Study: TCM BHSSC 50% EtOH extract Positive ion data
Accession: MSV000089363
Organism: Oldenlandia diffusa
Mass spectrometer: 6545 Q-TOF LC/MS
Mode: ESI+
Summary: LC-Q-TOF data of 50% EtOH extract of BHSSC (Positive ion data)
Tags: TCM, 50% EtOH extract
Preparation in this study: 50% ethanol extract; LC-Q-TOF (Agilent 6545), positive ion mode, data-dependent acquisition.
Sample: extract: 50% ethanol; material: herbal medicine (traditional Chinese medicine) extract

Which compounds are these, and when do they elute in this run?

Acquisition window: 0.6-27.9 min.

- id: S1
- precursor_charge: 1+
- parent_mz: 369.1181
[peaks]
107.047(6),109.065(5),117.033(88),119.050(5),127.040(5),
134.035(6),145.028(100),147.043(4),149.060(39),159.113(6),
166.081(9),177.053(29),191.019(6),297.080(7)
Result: C17H20O9, [M+H]+: Methyl chlorogenate or an isomer (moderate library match). COC(=O)C1(O)CC(O)C(O)C(OC(=O)C=Cc2ccc(O)c(O)c2)C1 Ambiguous: 4-Feruloylquinic acid (COc1cc(C=CC(=O)OC2C(O)CC(O)(C(=O)O)CC2O)ccc1O) fits too. (Organooxygen compounds). Eluted at 2.9 min.
Assigned peaks: 117.033 = C8H5O+; 145.028 = C9H5O2+; 147.043 = C9H7O2+; 149.060 = C9H9O2+; 177.053 = C10H9O3+

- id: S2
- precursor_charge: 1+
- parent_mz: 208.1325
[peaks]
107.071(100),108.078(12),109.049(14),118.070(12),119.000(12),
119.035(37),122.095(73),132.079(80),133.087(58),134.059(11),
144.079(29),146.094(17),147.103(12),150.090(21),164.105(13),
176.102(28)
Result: The ion is C12H18NO2+. Confidence 0.99. Eluted at 1.0 min.
Assigned peaks: 122.095 = C8H12N+; 132.079 = C9H10N+; 134.059 = C8H8NO+; 144.079 = C10H10N+; 146.094 = C10H12N+; 150.090 = C9H12NO+; 164.105 = C10H14NO+

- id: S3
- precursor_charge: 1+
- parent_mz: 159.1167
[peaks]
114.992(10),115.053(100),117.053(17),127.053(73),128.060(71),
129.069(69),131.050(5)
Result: The ion is C12H15+. Confidence 1.00. Eluted at 8.3 min.
Assigned peaks: 115.053 = C9H7+; 129.069 = C10H9+

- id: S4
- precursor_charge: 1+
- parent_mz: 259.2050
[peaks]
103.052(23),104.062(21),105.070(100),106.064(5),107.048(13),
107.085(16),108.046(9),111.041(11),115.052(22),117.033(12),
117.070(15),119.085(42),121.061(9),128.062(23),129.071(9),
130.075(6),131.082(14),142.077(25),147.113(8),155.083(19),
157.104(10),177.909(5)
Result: The ion is C18H27O+. Likely class: Prenol lipids. Confidence 1.00. Eluted at 7.4 min.
Assigned peaks: 105.070 = C8H9+; 107.048 = C7H7O+; 107.085 = C8H11+; 117.033 = C8H5O+; 117.070 = C9H9+; 119.085 = C9H11+

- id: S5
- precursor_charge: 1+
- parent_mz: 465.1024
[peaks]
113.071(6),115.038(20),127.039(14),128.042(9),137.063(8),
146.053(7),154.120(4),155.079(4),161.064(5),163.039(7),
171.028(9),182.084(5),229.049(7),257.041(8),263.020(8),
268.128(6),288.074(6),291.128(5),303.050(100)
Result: The ion is C21H21O12+. Confidence 1.00. Eluted at 2.7 min.
Assigned peaks: 115.038 = C5H7O3+; 127.039 = C6H7O3+; 163.039 = C9H7O3+; 171.028 = C7H7O5+; 229.049 = C13H9O4+; 263.020 = C12H7O7+; 303.050 = C15H11O7+

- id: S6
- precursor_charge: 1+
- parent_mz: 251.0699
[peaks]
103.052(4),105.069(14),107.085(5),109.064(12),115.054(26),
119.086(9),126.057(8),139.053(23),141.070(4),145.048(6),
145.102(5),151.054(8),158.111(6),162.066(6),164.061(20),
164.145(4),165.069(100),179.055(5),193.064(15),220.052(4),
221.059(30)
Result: Best ion formula, uncertain: C16H11O3+. Confidence 0.57. Eluted at 7.1 min.
Assigned peaks: 115.054 = C9H7+; 139.053 = C11H7+; 151.054 = C12H7+; 165.069 = C13H9+; 193.064 = C14H9O+; 221.059 = C15H9O2+

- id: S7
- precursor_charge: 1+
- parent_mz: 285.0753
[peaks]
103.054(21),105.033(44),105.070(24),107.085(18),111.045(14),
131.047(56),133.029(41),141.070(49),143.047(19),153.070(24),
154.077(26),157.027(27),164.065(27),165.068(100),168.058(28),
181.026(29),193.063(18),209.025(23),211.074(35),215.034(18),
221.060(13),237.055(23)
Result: Likely formula C16H12O5 ([M+H]+, ion C16H13O5+). Confidence 0.92. Eluted at 6.4 min.
Assigned peaks: 103.054 = C8H7+; 105.033 = C7H5O+; 105.070 = C8H9+; 111.045 = C6H7O2+; 131.047 = C9H7O+; 141.070 = C11H9+; 153.070 = C12H9+; 165.068 = C13H9+; 193.063 = C14H9O+; 211.074 = C14H11O2+; 215.034 = C12H7O4+; 221.060 = C15H9O2+; 237.055 = C15H9O3+

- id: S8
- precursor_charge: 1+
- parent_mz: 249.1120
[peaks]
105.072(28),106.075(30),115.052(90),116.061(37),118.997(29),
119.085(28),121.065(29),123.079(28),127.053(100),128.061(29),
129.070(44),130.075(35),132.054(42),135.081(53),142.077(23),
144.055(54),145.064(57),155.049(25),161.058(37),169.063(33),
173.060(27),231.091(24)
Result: Likely formula C14H16O4 ([M+H]+, ion C14H17O4+). Confidence 0.92. Eluted at 4.4 min.
Assigned peaks: 115.052 = C9H7+; 119.085 = C9H11+; 121.065 = C8H9O+; 123.079 = C8H11O+; 127.053 = C10H7+; 129.070 = C10H9+; 135.081 = C9H11O+; 145.064 = C10H9O+; 155.049 = C11H7O+; 161.058 = C10H9O2+; 169.063 = C12H9O+; 173.060 = C11H9O2+

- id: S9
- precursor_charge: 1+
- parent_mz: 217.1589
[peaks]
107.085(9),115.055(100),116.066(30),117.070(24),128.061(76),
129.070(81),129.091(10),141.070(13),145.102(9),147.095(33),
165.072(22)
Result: The ion is C15H21O+. Confidence 0.93. Eluted at 6.0 min.
Assigned peaks: 107.085 = C8H11+; 115.055 = C9H7+; 117.070 = C9H9+; 129.070 = C10H9+; 145.102 = C11H13+

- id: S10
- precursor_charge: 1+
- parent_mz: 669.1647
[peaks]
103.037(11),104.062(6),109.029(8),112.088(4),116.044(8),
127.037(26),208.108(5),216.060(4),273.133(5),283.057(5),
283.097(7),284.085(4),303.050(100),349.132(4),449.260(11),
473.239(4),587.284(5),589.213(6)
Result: Likely formula C29H32O18 ([M+H]+, ion C29H33O18+). Likely class: Flavonoids. Confidence 0.92. Eluted at 4.3 min.
Assigned peaks: 103.037 = C4H7O3+; 109.029 = C6H5O2+; 127.037 = C6H7O3+; 273.133 = C13H21O6+; 283.057 = C16H11O5+; 283.097 = C17H15O4+; 303.050 = C15H11O7+

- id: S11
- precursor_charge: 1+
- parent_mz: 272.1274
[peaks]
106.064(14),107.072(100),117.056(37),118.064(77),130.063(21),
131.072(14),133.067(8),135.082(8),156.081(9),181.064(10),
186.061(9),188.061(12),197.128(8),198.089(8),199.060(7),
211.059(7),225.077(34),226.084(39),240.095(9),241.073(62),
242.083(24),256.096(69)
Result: Likely formula C16H17NO3 ([M+H]+, ion C16H18NO3+). Confidence 0.78. Eluted at 4.7 min.
Possible structures for C16H17NO3 [M+H]+ (probability): 0.10 Zanthobungeanine, COc1cccc2c3c(c(=O)n(C)c12)C=CC(C)(C)O3; 0.05 Carbazomycin C, COc1ccc2[nH]c3c(C)c(C)c(OC)c(O)c3c2c1; 0.85 other
Assigned peaks: 106.064 = C7H8N+; 118.064 = C8H8N+; 156.081 = C11H10N+; 181.064 = C13H9O+; 198.089 = C13H12NO+; 226.084 = C14H12NO2+; 256.096 = C15H14NO3+

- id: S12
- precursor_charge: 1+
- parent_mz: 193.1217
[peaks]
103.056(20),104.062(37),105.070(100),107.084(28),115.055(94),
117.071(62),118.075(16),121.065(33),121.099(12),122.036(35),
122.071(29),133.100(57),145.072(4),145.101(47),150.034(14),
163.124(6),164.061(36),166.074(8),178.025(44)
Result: The ion is C12H17O2+. Confidence 0.95. Eluted at 4.5 min.
Assigned peaks: 105.070 = C8H9+; 107.084 = C8H11+; 115.055 = C9H7+; 117.071 = C9H9+; 121.065 = C8H9O+; 145.101 = C11H13+

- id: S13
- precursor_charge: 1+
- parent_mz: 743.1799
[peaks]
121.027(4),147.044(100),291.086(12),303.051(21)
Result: The ion is C35H35O18+. Likely class: Flavonoids. Confidence 0.99. Eluted at 4.8 min.
Assigned peaks: 121.027 = C7H5O2+; 147.044 = C9H7O2+; 291.086 = C15H15O6+; 303.051 = C15H11O7+

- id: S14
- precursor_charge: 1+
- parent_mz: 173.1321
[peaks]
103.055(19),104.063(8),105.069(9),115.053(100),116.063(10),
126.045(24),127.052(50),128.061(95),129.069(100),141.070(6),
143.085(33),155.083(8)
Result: Best ion formula, uncertain: C13H17+. Confidence 0.80. Eluted at 8.3 min.
Assigned peaks: 103.055 = C8H7+; 105.069 = C8H9+; 115.053 = C9H7+; 129.069 = C10H9+; 143.085 = C11H11+

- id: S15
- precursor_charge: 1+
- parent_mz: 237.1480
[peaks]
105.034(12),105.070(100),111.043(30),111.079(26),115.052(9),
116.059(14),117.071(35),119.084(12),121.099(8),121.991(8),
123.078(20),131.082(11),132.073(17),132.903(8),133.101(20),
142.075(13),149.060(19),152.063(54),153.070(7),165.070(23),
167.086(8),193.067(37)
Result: The ion is C14H21O3+. Confidence 0.95. Eluted at 8.6 min.
Assigned peaks: 105.034 = C7H5O+; 105.070 = C8H9+; 111.043 = C6H7O2+; 111.079 = C7H11O+; 117.071 = C9H9+; 119.084 = C9H11+; 149.060 = C9H9O2+; 153.070 = C12H9+; 167.086 = C13H11+

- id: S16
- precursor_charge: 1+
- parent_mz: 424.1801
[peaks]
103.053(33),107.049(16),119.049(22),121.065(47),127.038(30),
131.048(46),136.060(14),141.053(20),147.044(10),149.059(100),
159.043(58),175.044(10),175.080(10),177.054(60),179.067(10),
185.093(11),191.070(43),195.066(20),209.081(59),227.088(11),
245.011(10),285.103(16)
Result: Likely formula C17H26O11 ([M+NH4]+, ion C17H30NO11+). Confidence 0.98. Eluted at 2.1 min.
Possible structures for C17H26O11 [M+NH4]+ (probability): 0.08 10-Hydroxyloganin, COC(=O)C1=COC(OC2OC(CO)C(O)C(O)C2O)C2C1CC(O)C2CO; 0.04 COC(=O)C1=COC(OCC(O)C(O)C(O)C(O)C=O)C2C1CC(O)C2CO; 0.04 COC(=O)C1=COC(OC2OC(CO)C(O)C(O)C2O)C2C(CO)CC(O)C12; 0.04 Splendoside, COC(=O)C1=COC(OC2OC(CO)C(O)C(O)C2O)C2C1CCC2(O)CO; 0.80 other
Assigned peaks: 103.053 = C8H7+; 107.049 = C7H7O+; 119.049 = C8H7O+; 121.065 = C8H9O+; 127.038 = C6H7O3+; 131.048 = C9H7O+; 141.053 = C7H9O3+; 147.044 = C9H7O2+; 149.059 = C9H9O2+; 159.043 = C10H7O2+; 177.054 = C10H9O3+; 191.070 = C11H11O3+; 195.066 = C10H11O4+; 209.081 = C11H13O4+

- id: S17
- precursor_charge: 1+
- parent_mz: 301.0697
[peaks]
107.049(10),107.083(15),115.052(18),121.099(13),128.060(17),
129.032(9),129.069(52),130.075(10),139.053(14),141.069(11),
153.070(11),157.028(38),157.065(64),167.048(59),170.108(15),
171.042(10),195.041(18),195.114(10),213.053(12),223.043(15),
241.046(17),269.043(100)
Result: The ion is C16H13O6+. Confidence 0.99. Eluted at 7.2 min.
Assigned peaks: 107.049 = C7H7O+; 129.032 = C9H5O+; 129.069 = C10H9+; 139.053 = C11H7+; 141.069 = C11H9+; 153.070 = C12H9+; 157.065 = C11H9O+; 167.048 = C12H7O+; 213.053 = C13H9O3+; 269.043 = C15H9O5+

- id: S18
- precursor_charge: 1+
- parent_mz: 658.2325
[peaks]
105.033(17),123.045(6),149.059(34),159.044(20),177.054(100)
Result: Likely formula C29H36O16 ([M+NH4]+, ion C29H40NO16+). Confidence 0.98. Eluted at 5.0 min.
Assigned peaks: 105.033 = C7H5O+; 123.045 = C7H7O2+; 149.059 = C9H9O2+; 159.044 = C10H7O2+; 177.054 = C10H9O3+

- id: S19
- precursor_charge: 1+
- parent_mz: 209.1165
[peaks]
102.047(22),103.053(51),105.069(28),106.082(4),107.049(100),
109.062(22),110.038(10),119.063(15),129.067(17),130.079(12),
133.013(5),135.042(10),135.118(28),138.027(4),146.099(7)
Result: Likely formula C12H16O3 ([M+H]+, ion C12H17O3+). Confidence 0.90. Eluted at 2.7 min.
Assigned peaks: 103.053 = C8H7+; 105.069 = C8H9+; 107.049 = C7H7O+

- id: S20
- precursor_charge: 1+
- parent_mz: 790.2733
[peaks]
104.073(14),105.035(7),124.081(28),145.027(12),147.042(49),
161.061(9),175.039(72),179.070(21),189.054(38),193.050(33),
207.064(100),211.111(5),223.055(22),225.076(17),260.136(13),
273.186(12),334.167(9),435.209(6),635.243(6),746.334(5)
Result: Likely formula C34H44O20 ([M+NH4]+, ion C34H48NO20+). Likely class: Prenol lipids. Confidence 0.93. Eluted at 6.6 min.
Assigned peaks: 145.027 = C9H5O2+; 147.042 = C9H7O2+; 175.039 = C10H7O3+; 179.070 = C10H11O3+; 189.054 = C11H9O3+; 193.050 = C10H9O4+; 207.064 = C11H11O4+; 211.111 = C15H15O+; 225.076 = C11H13O5+; 273.186 = C18H25O2+

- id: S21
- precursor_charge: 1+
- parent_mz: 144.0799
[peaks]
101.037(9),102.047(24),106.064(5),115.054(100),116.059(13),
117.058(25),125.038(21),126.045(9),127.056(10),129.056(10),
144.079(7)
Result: The ion is C10H10N+. Confidence 1.00. Eluted at 2.2 min.
Assigned peaks: 101.037 = C8H5+; 106.064 = C7H8N+; 115.054 = C9H7+; 144.079 = C10H10N+ precursor

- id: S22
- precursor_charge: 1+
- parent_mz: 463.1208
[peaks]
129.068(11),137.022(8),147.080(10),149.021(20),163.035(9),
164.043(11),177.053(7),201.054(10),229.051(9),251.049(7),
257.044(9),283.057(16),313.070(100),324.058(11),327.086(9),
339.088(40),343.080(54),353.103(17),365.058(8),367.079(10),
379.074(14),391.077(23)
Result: The ion is C22H23O11+. Confidence 0.93. Eluted at 3.9 min.
Assigned peaks: 129.068 = C10H9+; 137.022 = C7H5O3+; 147.080 = C10H11O+; 177.053 = C10H9O3+; 201.054 = C12H9O3+; 229.051 = C13H9O4+; 257.044 = C14H9O5+; 283.057 = C16H11O5+; 313.070 = C17H13O6+; 327.086 = C18H15O6+; 343.080 = C18H15O7+; 353.103 = C20H17O6+; 367.079 = C20H15O7+; 391.077 = C22H15O7+

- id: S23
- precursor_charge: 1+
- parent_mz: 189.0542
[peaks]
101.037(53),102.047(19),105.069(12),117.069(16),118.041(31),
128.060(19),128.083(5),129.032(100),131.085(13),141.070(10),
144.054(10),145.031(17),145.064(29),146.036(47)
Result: The ion is C11H9O3+. Confidence 1.00. Eluted at 8.4 min.
Assigned peaks: 101.037 = C8H5+; 105.069 = C8H9+; 117.069 = C9H9+; 129.032 = C9H5O+; 145.064 = C10H9O+
